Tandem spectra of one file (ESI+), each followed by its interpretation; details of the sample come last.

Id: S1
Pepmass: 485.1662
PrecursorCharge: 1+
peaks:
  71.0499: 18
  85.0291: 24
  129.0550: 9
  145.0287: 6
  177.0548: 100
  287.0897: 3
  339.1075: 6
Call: Ion formula C22H29O12+; adduct and structure open. (p = 0.99). Observed at 4.7 min.

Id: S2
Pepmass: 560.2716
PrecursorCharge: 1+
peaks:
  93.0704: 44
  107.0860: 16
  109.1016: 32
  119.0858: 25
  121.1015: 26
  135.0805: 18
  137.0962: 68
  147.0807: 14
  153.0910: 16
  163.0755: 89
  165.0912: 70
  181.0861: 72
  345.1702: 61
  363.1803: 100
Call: Ion C26H42NO12+, likely [M+NH4]+ of C26H38O12; structure open. Likely class: Prenol lipids. (p = 1.00). Observed at 4.8 min.

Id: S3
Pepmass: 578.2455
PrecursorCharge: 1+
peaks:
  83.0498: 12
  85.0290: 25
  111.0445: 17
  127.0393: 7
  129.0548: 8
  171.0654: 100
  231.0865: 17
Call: Ion C25H40NO14+, likely [M+NH4]+ of C25H36O14; structure open. Likely class: Organooxygen compounds. (p = 0.99). Observed at 4.9 min.

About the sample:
Species: Penstemon hirsutus
Instrument: Orbitrap Fusion
Setting: botanical garden, adult live plants
Material: flower
Dataset: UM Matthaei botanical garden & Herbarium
